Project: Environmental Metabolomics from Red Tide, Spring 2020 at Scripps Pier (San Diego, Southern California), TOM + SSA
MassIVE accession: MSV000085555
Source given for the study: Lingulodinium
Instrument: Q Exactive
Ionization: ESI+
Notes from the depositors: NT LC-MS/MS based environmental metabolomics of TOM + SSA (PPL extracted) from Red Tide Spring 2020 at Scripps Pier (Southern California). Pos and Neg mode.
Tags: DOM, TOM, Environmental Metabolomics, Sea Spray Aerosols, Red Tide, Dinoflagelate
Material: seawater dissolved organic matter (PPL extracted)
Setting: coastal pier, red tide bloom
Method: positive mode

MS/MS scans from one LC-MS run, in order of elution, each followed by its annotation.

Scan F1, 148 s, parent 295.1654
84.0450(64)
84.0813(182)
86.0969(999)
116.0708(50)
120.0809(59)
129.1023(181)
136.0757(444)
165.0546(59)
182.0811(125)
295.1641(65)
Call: [M+H]+ of C15H22N2O4: H-Leu-Tyr-OH, CC(C)CC(N)C(=O)NC(Cc1ccc(O)cc1)C(=O)O, or an isomer much like it. Class: Carboxylic acids and derivatives.
Possible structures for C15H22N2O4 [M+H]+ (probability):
- H-Leu-Tyr-OH, CC(C)CC(N)C(=O)NC(Cc1ccc(O)cc1)C(=O)O 0.45
- Ile-Tyr, CCC(C)C(N)C(=O)NC(Cc1ccc(O)cc1)C(=O)O 0.07
- something else 0.48
Assigned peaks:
- m/z 84.0450 C4H6NO+
- m/z 84.0813 C5H10N+
- m/z 86.0969 C5H12N+
- m/z 116.0708 C5H10NO2+
- m/z 129.1023 C6H13N2O+
- m/z 136.0757 C8H10NO+
- m/z 165.0546 C9H9O3+
- m/z 182.0811 C9H12NO3+
- m/z 295.1641 C15H23N2O4+ (precursor)

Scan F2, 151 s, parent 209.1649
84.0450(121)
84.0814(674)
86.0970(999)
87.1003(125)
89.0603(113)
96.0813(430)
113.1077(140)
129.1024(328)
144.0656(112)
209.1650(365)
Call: Composition C12H21N2O+; not identified further.
Assigned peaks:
- m/z 84.0450 C4H6NO+
- m/z 84.0814 C5H10N+
- m/z 86.0970 C5H12N+
- m/z 96.0813 C6H10N+
- m/z 113.1077 C6H13N2+ (loss of C6H8O)
- m/z 129.1024 C6H13N2O+ (loss of C6H8)
- m/z 209.1650 C12H21N2O+ (precursor)

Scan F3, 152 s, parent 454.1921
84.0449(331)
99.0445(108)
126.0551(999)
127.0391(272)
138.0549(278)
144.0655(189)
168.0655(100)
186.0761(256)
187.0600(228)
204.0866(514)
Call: Composition C18H32NO12+; not identified further. Class: Organooxygen compounds.
Assigned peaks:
- m/z 84.0449 C4H6NO+
- m/z 99.0445 C5H7O2+
- m/z 126.0551 C6H8NO2+
- m/z 127.0391 C6H7O3+
- m/z 138.0549 C7H8NO2+
- m/z 144.0655 C6H10NO3+
- m/z 168.0655 C8H10NO3+
- m/z 186.0761 C8H12NO4+
- m/z 187.0600 C8H11O5+
- m/z 204.0866 C8H14NO5+

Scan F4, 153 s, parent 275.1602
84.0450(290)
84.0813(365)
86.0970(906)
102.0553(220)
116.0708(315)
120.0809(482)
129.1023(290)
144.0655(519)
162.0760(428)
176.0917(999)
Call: Ion C12H23N2O5+, likely [M+H]+ of C12H22N2O5; structure open. Class: Carboxylic acids and derivatives.
Assigned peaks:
- m/z 84.0450 C4H6NO+
- m/z 84.0813 C5H10N+
- m/z 86.0970 C5H12N+
- m/z 102.0553 C4H8NO2+
- m/z 116.0708 C5H10NO2+
- m/z 129.1023 C6H13N2O+
- m/z 144.0655 C6H10NO3+
- m/z 162.0760 C6H12NO4+
- m/z 176.0917 C7H14NO4+ (loss of C5H9NO)

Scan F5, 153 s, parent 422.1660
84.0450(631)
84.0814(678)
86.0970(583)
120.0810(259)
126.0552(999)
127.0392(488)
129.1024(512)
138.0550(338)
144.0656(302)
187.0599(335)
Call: Ion formula probably C17H28NO11+.
Assigned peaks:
- m/z 84.0450 C4H6NO+
- m/z 84.0814 C5H10N+
- m/z 86.0970 C5H12N+
- m/z 126.0552 C6H8NO2+
- m/z 127.0392 C6H7O3+
- m/z 138.0550 C7H8NO2+
- m/z 144.0656 C6H10NO3+
- m/z 187.0599 C8H11O5+

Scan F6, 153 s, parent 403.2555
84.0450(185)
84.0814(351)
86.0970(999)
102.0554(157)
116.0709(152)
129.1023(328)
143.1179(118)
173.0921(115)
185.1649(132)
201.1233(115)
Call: Ion C18H35N4O6+, likely [M+H]+ of C18H34N4O6; structure open.
Assigned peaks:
- m/z 84.0450 C4H6NO+
- m/z 84.0814 C5H10N+
- m/z 86.0970 C5H12N+
- m/z 102.0554 C4H8NO2+
- m/z 116.0709 C5H10NO2+
- m/z 129.1023 C6H13N2O+
- m/z 143.1179 C7H15N2O+
- m/z 173.0921 C7H13N2O3+
- m/z 185.1649 C10H21N2O+
- m/z 201.1233 C9H17N2O3+

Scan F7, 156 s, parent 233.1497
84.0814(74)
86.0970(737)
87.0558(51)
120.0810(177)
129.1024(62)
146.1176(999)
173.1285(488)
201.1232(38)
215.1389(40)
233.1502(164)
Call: Composition C10H21N2O4+; not identified further. Class: Carboxylic acids and derivatives. Possibly formed in the source.
Assigned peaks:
- m/z 84.0814 C5H10N+
- m/z 86.0970 C5H12N+
- m/z 87.0558 C3H7N2O+
- m/z 129.1024 C6H13N2O+
- m/z 146.1176 C7H16NO2+ (loss of C3H5NO2)
- m/z 173.1285 C8H17N2O2+ (loss of C2H4O2)
- m/z 233.1502 C10H21N2O4+ (precursor)

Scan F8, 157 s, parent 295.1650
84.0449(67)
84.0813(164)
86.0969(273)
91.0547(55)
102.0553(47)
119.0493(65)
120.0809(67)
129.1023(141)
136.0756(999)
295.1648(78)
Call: [M+H]+ of C15H22N2O4: H-Tyr-Ile-OH, CCC(C)C(NC(=O)C(N)Cc1ccc(O)cc1)C(=O)O, or an isomer much like it. Class: Carboxylic acids and derivatives.
Possible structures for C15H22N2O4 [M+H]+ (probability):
- H-Tyr-Ile-OH, CCC(C)C(NC(=O)C(N)Cc1ccc(O)cc1)C(=O)O 0.16
- H-Tyr-Leu-OH, CC(C)CC(NC(=O)C(N)Cc1ccc(O)cc1)C(=O)O 0.09
- something else 0.75
Assigned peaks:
- m/z 84.0449 C4H6NO+
- m/z 84.0813 C5H10N+
- m/z 86.0969 C5H12N+
- m/z 91.0547 C7H7+
- m/z 102.0553 C4H8NO2+
- m/z 119.0493 C8H7O+
- m/z 129.1023 C6H13N2O+
- m/z 136.0756 C8H10NO+
- m/z 295.1648 C15H23N2O4+ (precursor)
